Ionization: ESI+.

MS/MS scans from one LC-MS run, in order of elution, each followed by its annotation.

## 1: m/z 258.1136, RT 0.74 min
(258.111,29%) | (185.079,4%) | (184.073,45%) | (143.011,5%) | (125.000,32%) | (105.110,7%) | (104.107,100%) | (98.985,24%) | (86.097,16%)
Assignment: The ion is C8H21NO6P+. Class: Glycerophospholipids. Confidence 1.00.
Peak formulas, by exact mass: m/z 258.111 C8H21NO6P+ precursor; m/z 184.073 C5H15NO4P+ (C3H6O2 lost); m/z 143.011 C2H8O5P+ (C6H13NO lost); m/z 125.000 C2H6O4P+ (C6H15NO2 lost); m/z 104.107 C5H14NO+ (C3H7O5P lost); m/z 98.985 H4O4P+ (C8H17NO2 lost); m/z 86.097 C5H12N+ (C3H9O6P lost)

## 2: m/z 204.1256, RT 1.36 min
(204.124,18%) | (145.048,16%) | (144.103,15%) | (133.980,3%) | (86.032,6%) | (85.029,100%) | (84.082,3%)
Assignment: The ion is C9H18NO4+. Class: Carboxylic acids and derivatives. Confidence 1.00.
Peak formulas, by exact mass: m/z 204.124 C9H18NO4+ precursor; m/z 145.048 C6H9O4+ (C3H9N lost); m/z 144.103 C7H14NO2+ (C2H4O2 lost); m/z 85.029 C4H5O2+ (C5H13NO2 lost)

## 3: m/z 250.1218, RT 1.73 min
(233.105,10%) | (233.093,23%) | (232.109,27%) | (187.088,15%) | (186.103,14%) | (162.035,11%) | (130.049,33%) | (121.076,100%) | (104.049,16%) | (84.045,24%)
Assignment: Ion formula probably C12H16N3O3+. Confidence 0.78.
Peak formulas, by exact mass: m/z 233.093 C12H13N2O3+ (NH3 lost); m/z 232.109 C12H14N3O2+ (H2O lost); m/z 187.088 C11H11N2O+ (CH5NO2 lost); m/z 186.103 C11H12N3+ (CH2O2 + H2O lost); m/z 130.049 C5H8NO3+ (C7H8N2 lost); m/z 121.076 C7H9N2+ (C5H7NO3 lost); m/z 104.049 C7H6N+ (C5H10N2O3 lost); m/z 84.045 C4H6NO+ (C8H10N2O2 lost)

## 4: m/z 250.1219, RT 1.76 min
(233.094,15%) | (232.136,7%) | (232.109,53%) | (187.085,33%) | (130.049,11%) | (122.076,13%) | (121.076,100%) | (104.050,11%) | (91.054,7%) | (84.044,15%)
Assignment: Ion formula probably C12H16N3O3+. Confidence 0.78.
Peak formulas, by exact mass: m/z 233.094 C12H13N2O3+ (NH3 lost); m/z 232.109 C12H14N3O2+ (H2O lost); m/z 187.085 C11H11N2O+ (CH5NO2 lost); m/z 130.049 C5H8NO3+ (C7H8N2 lost); m/z 121.076 C7H9N2+ (C5H7NO3 lost); m/z 104.050 C7H6N+ (C5H10N2O3 lost); m/z 91.054 C7H7+ (C5H9N3O3 lost); m/z 84.044 C4H6NO+ (C8H10N2O2 lost)

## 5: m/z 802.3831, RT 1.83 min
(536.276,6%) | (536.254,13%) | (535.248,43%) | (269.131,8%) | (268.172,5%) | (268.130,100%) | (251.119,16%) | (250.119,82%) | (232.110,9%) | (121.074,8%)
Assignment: Not annotated.

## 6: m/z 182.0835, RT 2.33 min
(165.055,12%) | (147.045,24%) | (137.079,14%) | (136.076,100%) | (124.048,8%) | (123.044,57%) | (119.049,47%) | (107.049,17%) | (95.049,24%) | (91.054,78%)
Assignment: The ion is C9H12NO3+. Class: Carboxylic acids and derivatives. Confidence 1.00.
Peak formulas, by exact mass: m/z 165.055 C9H9O3+ (NH3 lost); m/z 147.045 C9H7O2+ (H2O + NH3 lost); m/z 136.076 C8H10NO+ (CH2O2 lost); m/z 123.044 C7H7O2+ (C2H5NO lost); m/z 119.049 C8H7O+ (CH5NO2 lost); m/z 107.049 C7H7O+ (C2H5NO2 lost); m/z 95.049 C6H7O+ (C3H5NO2 lost); m/z 91.054 C7H7+ (C2H5NO3 lost)

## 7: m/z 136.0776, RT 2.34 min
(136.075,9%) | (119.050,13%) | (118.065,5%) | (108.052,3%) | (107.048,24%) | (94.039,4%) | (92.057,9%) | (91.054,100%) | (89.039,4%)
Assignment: The ion is C8H10NO+. May be an in-source fragment. Confidence 1.00.
Peak formulas, by exact mass: m/z 136.075 C8H10NO+ precursor; m/z 119.050 C8H7O+ (NH3 lost); m/z 118.065 C8H8N+ (H2O lost); m/z 107.048 C7H7O+ (CH3N lost); m/z 91.054 C7H7+ (CH3NO lost)

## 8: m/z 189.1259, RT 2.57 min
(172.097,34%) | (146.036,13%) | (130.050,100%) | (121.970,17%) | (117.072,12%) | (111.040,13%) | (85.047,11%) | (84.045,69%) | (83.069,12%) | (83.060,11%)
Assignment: Likely formula C8H16N2O3 ([M+H]+, ion C8H17N2O3+). Confidence 0.98.
Peak formulas, by exact mass: m/z 172.097 C8H14NO3+ (NH3 lost); m/z 130.050 C5H8NO3+ (C3H9N lost); m/z 84.045 C4H6NO+ (C4H11NO2 lost); m/z 83.060 C4H7N2+ (C4H10O3 lost)
Chance of each structure for C8H16N2O3 [M+H]+: 2-amino-5-oxo-5-(propylamino)pentanoic acid, CCCNC(=O)CCC(N)C(=O)O 18%; CC(C)NC(=O)CCC(N)C(=O)O 17%; not listed 65%

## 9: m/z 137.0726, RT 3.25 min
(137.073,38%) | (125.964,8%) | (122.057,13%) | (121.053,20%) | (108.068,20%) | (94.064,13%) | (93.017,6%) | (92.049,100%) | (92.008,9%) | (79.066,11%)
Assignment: The ion is C7H9N2O+. Confidence 0.97.
Peak formulas, by exact mass: m/z 94.064 C6H8N+ (HNCO lost); m/z 92.049 C6H6N+ (CH3NO lost)

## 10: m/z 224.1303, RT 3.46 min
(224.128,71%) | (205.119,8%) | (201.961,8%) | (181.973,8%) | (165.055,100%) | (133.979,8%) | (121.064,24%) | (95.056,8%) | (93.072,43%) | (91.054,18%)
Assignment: The ion is C12H18NO3+. Confidence 0.93.
Peak formulas, by exact mass: m/z 224.128 C12H18NO3+ precursor; m/z 165.055 C9H9O3+ (C3H9N lost); m/z 121.064 C8H9O+ (C4H9NO2 lost); m/z 93.072 C7H9+ (C5H9NO3 lost); m/z 91.054 C7H7+ (C5H11NO3 lost)

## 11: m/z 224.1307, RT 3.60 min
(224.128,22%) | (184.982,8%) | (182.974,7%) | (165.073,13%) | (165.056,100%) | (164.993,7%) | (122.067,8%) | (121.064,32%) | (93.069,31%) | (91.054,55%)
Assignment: The ion is C12H18NO3+. Confidence 1.00.
Peak formulas, by exact mass: m/z 224.128 C12H18NO3+ precursor; m/z 165.056 C9H9O3+ (C3H9N lost); m/z 121.064 C8H9O+ (C4H9NO2 lost); m/z 93.069 C7H9+ (C5H9NO3 lost); m/z 91.054 C7H7+ (C5H11NO3 lost)

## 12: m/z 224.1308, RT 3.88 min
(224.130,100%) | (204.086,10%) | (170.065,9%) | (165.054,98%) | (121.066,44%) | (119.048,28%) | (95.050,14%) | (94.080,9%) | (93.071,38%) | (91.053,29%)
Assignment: The ion is C12H18NO3+. Confidence 1.00.
Peak formulas, by exact mass: m/z 224.130 C12H18NO3+ precursor; m/z 165.054 C9H9O3+ (C3H9N lost); m/z 121.066 C8H9O+ (C4H9NO2 lost); m/z 119.048 C8H7O+ (C4H11NO2 lost); m/z 95.050 C6H7O+ (C6H11NO2 lost); m/z 93.071 C7H9+ (C5H9NO3 lost); m/z 91.053 C7H7+ (C5H11NO3 lost)

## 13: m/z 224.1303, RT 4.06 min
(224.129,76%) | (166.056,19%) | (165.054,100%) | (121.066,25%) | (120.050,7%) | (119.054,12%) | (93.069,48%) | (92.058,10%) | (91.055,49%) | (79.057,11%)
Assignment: The ion is C12H18NO3+. Confidence 1.00.
Peak formulas, by exact mass: m/z 224.129 C12H18NO3+ precursor; m/z 165.054 C9H9O3+ (C3H9N lost); m/z 121.066 C8H9O+ (C4H9NO2 lost); m/z 93.069 C7H9+ (C5H9NO3 lost); m/z 91.055 C7H7+ (C5H11NO3 lost)

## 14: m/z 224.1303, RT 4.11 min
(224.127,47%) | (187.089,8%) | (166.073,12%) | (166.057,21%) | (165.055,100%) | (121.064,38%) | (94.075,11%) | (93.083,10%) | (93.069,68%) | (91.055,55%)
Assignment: The ion is C12H18NO3+. Confidence 0.97.
Peak formulas, by exact mass: m/z 224.127 C12H18NO3+ precursor; m/z 165.055 C9H9O3+ (C3H9N lost); m/z 121.064 C8H9O+ (C4H9NO2 lost); m/z 93.069 C7H9+ (C5H9NO3 lost); m/z 91.055 C7H7+ (C5H11NO3 lost)

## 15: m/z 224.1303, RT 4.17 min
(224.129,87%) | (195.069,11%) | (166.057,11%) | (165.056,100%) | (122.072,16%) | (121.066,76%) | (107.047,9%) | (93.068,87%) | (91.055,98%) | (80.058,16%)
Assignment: The ion is C12H18NO3+. Confidence 0.97.
Peak formulas, by exact mass: m/z 224.129 C12H18NO3+ precursor; m/z 165.056 C9H9O3+ (C3H9N lost); m/z 121.066 C8H9O+ (C4H9NO2 lost); m/z 93.068 C7H9+ (C5H9NO3 lost); m/z 91.055 C7H7+ (C5H11NO3 lost)

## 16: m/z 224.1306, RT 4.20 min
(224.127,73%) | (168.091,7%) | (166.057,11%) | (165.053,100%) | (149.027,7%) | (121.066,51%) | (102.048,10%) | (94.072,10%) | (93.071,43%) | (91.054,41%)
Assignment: The ion is C12H18NO3+. Confidence 1.00.
Peak formulas, by exact mass: m/z 224.127 C12H18NO3+ precursor; m/z 165.053 C9H9O3+ (C3H9N lost); m/z 121.066 C8H9O+ (C4H9NO2 lost); m/z 93.071 C7H9+ (C5H9NO3 lost); m/z 91.054 C7H7+ (C5H11NO3 lost)

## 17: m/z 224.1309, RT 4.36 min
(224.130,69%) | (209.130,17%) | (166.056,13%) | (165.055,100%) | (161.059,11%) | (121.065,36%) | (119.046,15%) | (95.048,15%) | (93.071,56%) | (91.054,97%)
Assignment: The ion is C12H18NO3+. Confidence 0.97.
Peak formulas, by exact mass: m/z 224.130 C12H18NO3+ precursor; m/z 165.055 C9H9O3+ (C3H9N lost); m/z 161.059 C10H9O2+ (C2H9NO lost); m/z 121.065 C8H9O+ (C4H9NO2 lost); m/z 95.048 C6H7O+ (C6H11NO2 lost); m/z 93.071 C7H9+ (C5H9NO3 lost); m/z 91.054 C7H7+ (C5H11NO3 lost)

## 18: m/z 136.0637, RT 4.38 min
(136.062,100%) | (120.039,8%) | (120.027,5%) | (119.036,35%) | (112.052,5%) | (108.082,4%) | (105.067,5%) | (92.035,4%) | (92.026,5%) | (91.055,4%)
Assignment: The ion is C5H6N5+. Class: Imidazopyrimidines. Confidence 0.98.
Peak formulas, by exact mass: m/z 136.062 C5H6N5+ precursor; m/z 119.036 C5H3N4+ (NH3 lost); m/z 92.026 C4H2N3+ (CH4N2 lost)

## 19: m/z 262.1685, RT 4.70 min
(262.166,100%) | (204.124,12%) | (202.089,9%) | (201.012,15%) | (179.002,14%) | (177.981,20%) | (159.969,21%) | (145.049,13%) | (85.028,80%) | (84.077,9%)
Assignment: Unassigned.

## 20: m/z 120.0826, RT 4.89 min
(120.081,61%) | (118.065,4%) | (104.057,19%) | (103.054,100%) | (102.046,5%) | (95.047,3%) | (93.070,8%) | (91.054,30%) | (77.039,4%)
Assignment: The ion is C8H10N+. May be an in-source fragment. Confidence 0.92.
Peak formulas, by exact mass: m/z 120.081 C8H10N+ precursor; m/z 103.054 C8H7+ (NH3 lost); m/z 93.070 C7H9+ (HCN lost); m/z 91.054 C7H7+ (CH3N lost); m/z 77.039 C6H5+ (C2H5N lost)

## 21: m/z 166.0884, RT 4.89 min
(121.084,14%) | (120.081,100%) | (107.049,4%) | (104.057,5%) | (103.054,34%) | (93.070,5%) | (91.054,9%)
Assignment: [M+H]+ of C9H11NO2: Phenylalanine, NC(Cc1ccccc1)C(=O)O. Class: Carboxylic acids and derivatives. Confidence 0.94.
Peak formulas, by exact mass: m/z 120.081 C8H10N+ phenylalanine immonium; m/z 103.054 C8H7+ (CH5NO2 lost); m/z 93.070 C7H9+ from *Cc1ccccc1; m/z 91.054 C7H7+ benzyl/tropylium
Chance of each structure for C9H11NO2 [M+H]+: Phenylalanine, NC(Cc1ccccc1)C(=O)O 94%; not listed 6%

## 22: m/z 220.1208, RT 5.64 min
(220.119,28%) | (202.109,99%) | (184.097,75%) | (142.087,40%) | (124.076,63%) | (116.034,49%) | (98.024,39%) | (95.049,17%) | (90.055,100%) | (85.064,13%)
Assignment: The ion is C9H18NO5+. Class: Organooxygen compounds. Confidence 1.00.
Peak formulas, by exact mass: m/z 220.119 C9H18NO5+ precursor; m/z 202.109 C9H16NO4+ (H2O lost); m/z 184.097 C9H14NO3+ (2 H2O lost); m/z 142.087 C7H12NO2+ (C2H6O3 lost); m/z 124.076 C7H10NO+ (C2H8O4 lost); m/z 116.034 C4H6NO3+ (C5H12O2 lost); m/z 98.024 C4H4NO2+ (C5H14O3 lost); m/z 95.049 C6H7O+ (C3H11NO4 lost); m/z 90.055 C3H8NO2+ (C6H10O3 lost); m/z 85.064 C5H9O+ (C4H9NO4 lost)

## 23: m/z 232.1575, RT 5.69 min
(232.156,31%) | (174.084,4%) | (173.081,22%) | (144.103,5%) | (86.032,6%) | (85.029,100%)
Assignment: CAR 4:0, C11H21NO4, [M+H]+; acylcarnitine by its class-specific fragments.
Peak formulas, by exact mass: m/z 232.156 C11H22NO4+ precursor; m/z 173.081 C8H13O4+ (C3H9N lost); m/z 144.103 C7H14NO2+ (C4H8O2 lost); m/z 85.029 C4H5O2+ (C7H17NO2 lost)

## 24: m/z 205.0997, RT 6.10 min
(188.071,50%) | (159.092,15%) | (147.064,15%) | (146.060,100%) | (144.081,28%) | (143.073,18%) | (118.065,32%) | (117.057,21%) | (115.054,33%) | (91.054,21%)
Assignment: The ion is C11H13N2O2+. Class: Indoles and derivatives. Confidence 1.00.
Peak formulas, by exact mass: m/z 188.071 C11H10NO2+ (NH3 lost); m/z 159.092 C10H11N2+ (CH2O2 lost); m/z 146.060 C9H8NO+ (C2H5NO lost); m/z 144.081 C10H10N+ (CH3NO2 lost); m/z 118.065 C8H8N+ (C3H5NO2 lost); m/z 115.054 C9H7+ (C2H6N2O2 lost); m/z 91.054 C7H7+ (C4H6N2O2 lost)

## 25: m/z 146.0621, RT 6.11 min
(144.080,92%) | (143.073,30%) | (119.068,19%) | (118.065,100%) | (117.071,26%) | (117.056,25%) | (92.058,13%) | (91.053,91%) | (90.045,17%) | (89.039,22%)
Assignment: The ion is C9H8NO+. Class: Indoles and derivatives. May be an in-source fragment. Confidence 1.00.
Peak formulas, by exact mass: m/z 118.065 C8H8N+ (CO lost); m/z 91.053 C7H7+ (C2HNO lost); m/z 89.039 C7H5+ (C2H3NO lost)

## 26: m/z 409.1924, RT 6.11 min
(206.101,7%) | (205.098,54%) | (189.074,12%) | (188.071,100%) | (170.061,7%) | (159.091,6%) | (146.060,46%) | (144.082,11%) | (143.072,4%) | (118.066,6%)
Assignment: The ion is C22H25N4O4+. Class: Indoles and derivatives. Confidence 0.99.
Peak formulas, by exact mass: m/z 205.098 C11H13N2O2+; m/z 188.071 C11H10NO2+; m/z 170.061 C11H8NO+; m/z 159.091 C10H11N2+; m/z 146.060 C9H8NO+; m/z 144.082 C10H10N+; m/z 118.066 C8H8N+

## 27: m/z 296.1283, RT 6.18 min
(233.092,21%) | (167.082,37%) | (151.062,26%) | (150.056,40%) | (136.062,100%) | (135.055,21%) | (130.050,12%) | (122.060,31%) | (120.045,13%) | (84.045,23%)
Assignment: Likely formula C13H17N3O5 ([M+H]+, ion C13H18N3O5+). Class: Carboxylic acids and derivatives. Confidence 0.94.
Peak formulas, by exact mass: m/z 233.092 C12H13N2O3+ (CH5NO2 lost); m/z 167.082 C8H11N2O2+ (C5H7NO3 lost); m/z 150.056 C8H8NO2+ (C5H10N2O3 lost); m/z 136.062 C4H10NO4+ (C9H8N2O lost); m/z 135.055 C7H7N2O+ (C6H11NO4 lost); m/z 130.050 C5H8NO3+ (C8H10N2O2 lost); m/z 122.060 C7H8NO+ (C6H10N2O4 lost); m/z 120.045 C7H6NO+ (C6H12N2O4 lost); m/z 84.045 C4H6NO+
Chance of each structure for C13H17N3O5 [M+H]+: COC(=O)c1ccc(NNC(=O)CCC(N)C(=O)O)cc1 (in silico) 19%; not listed 81%

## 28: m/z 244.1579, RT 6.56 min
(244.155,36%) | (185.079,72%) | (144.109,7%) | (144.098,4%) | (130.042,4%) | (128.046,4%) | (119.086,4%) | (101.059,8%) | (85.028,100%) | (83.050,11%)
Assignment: The ion is C12H22NO4+. Class: Fatty Acyls. Confidence 1.00.
Peak formulas, by exact mass: m/z 244.155 C12H22NO4+ precursor; m/z 185.079 C9H13O4+ (C3H9N lost); m/z 101.059 C5H9O2+ (C7H13NO2 lost); m/z 85.028 C4H5O2+ (C8H17NO2 lost); m/z 83.050 C5H7O+ (C7H15NO3 lost)

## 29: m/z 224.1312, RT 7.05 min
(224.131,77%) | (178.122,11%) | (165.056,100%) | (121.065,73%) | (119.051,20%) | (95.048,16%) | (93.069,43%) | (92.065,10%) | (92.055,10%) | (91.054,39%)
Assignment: The ion is C12H18NO3+. Confidence 1.00.
Peak formulas, by exact mass: m/z 178.122 C11H16NO+ (CH2O2 lost); m/z 165.056 C9H9O3+ (C3H9N lost); m/z 121.065 C8H9O+ (C4H9NO2 lost); m/z 119.051 C8H7O+ (C4H11NO2 lost); m/z 95.048 C6H7O+ (C6H11NO2 lost); m/z 93.069 C7H9+ (C5H9NO3 lost); m/z 91.054 C7H7+ (C5H11NO3 lost)

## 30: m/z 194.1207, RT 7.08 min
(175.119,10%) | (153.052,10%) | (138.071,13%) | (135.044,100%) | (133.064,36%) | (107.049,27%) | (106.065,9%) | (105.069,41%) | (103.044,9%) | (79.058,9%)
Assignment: The ion is C11H16NO2+. Confidence 0.98.
Peak formulas, by exact mass: m/z 135.044 C8H7O2+ (C3H9N lost); m/z 133.064 C9H9O+ (C2H7NO lost); m/z 107.049 C7H7O+ (C4H9NO lost); m/z 106.065 C7H8N+ (C4H8O2 lost); m/z 105.069 C8H9+ (C3H7NO2 lost)

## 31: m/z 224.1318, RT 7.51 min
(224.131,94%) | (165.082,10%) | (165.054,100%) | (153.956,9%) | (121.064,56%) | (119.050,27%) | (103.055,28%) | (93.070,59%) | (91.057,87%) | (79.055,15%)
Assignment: The ion is C12H18NO3+. Confidence 1.00.
Peak formulas, by exact mass: m/z 224.131 C12H18NO3+ precursor; m/z 165.054 C9H9O3+ (C3H9N lost); m/z 121.064 C8H9O+ (C4H9NO2 lost); m/z 119.050 C8H7O+ (C4H11NO2 lost); m/z 103.055 C8H7+ (C4H11NO3 lost); m/z 93.070 C7H9+ (C5H9NO3 lost); m/z 79.055 C6H7+ (C6H11NO3 lost)

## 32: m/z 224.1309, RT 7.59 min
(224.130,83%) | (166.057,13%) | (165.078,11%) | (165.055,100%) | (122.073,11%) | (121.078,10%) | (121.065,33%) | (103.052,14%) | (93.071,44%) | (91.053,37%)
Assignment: The ion is C12H18NO3+. Confidence 0.92.
Peak formulas, by exact mass: m/z 224.130 C12H18NO3+ precursor; m/z 165.055 C9H9O3+ (C3H9N lost); m/z 121.065 C8H9O+ (C4H9NO2 lost); m/z 93.071 C7H9+ (C5H9NO3 lost); m/z 91.053 C7H7+ (C5H11NO3 lost)

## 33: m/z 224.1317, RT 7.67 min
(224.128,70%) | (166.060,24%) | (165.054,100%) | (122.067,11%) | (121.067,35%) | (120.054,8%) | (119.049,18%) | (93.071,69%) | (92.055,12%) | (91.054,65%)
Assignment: The ion is C12H18NO3+. Confidence 1.00.
Peak formulas, by exact mass: m/z 224.128 C12H18NO3+ precursor; m/z 165.054 C9H9O3+ (C3H9N lost); m/z 119.049 C8H7O+ (C4H11NO2 lost); m/z 93.071 C7H9+ (C5H9NO3 lost); m/z 91.054 C7H7+ (C5H11NO3 lost)

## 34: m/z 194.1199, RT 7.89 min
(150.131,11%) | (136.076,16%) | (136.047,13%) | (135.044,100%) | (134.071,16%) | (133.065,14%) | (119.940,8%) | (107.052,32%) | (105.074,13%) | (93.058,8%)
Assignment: Likely formula C11H15NO2 ([M+H]+, ion C11H16NO2+). Confidence 0.91.
Peak formulas, by exact mass: m/z 136.076 C8H10NO+ (C3H6O lost); m/z 135.044 C8H7O2+ (C3H9N lost); m/z 133.065 C9H9O+ (C2H7NO lost)

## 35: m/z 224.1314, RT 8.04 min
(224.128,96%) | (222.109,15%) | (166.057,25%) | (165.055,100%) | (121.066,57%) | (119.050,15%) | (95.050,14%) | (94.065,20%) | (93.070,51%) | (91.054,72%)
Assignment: The ion is C12H18NO3+. Confidence 1.00.
Peak formulas, by exact mass: m/z 224.128 C12H18NO3+ precursor; m/z 165.055 C9H9O3+ (C3H9N lost); m/z 121.066 C8H9O+ (C4H9NO2 lost); m/z 119.050 C8H7O+ (C4H11NO2 lost); m/z 95.050 C6H7O+ (C6H11NO2 lost); m/z 94.065 C6H8N+ (C6H10O3 lost); m/z 93.070 C7H9+ (C5H9NO3 lost); m/z 91.054 C7H7+ (C5H11NO3 lost)

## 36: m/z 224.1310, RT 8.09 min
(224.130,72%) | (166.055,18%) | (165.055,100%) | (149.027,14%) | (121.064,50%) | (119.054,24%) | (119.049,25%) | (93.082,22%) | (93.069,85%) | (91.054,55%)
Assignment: The ion is C12H18NO3+. Confidence 1.00.
Peak formulas, by exact mass: m/z 224.130 C12H18NO3+ precursor; m/z 165.055 C9H9O3+ (C3H9N lost); m/z 121.064 C8H9O+ (C4H9NO2 lost); m/z 119.049 C8H7O+ (C4H11NO2 lost); m/z 93.069 C7H9+ (C5H9NO3 lost); m/z 91.054 C7H7+ (C5H11NO3 lost)

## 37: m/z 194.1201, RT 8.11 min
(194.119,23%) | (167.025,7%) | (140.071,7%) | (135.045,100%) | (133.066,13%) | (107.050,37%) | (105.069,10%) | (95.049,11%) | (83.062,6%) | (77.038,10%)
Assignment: The ion is C11H16NO2+. Confidence 0.99.
Peak formulas, by exact mass: m/z 194.119 C11H16NO2+ precursor; m/z 140.071 C7H10NO2+ (C4H6 lost); m/z 135.045 C8H7O2+ (C3H9N lost); m/z 133.066 C9H9O+ (C2H7NO lost); m/z 107.050 C7H7O+ (C4H9NO lost); m/z 105.069 C8H9+ (C3H7NO2 lost); m/z 95.049 C6H7O+ (C5H9NO lost); m/z 77.038 C6H5+ (C5H11NO2 lost)

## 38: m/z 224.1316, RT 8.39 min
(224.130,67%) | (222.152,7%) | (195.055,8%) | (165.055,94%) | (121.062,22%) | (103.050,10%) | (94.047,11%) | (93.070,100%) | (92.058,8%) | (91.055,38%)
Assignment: The ion is C12H18NO3+. Confidence 0.90.
Peak formulas, by exact mass: m/z 224.130 C12H18NO3+ precursor; m/z 165.055 C9H9O3+ (C3H9N lost); m/z 93.070 C7H9+ (C5H9NO3 lost); m/z 91.055 C7H7+ (C5H11NO3 lost)
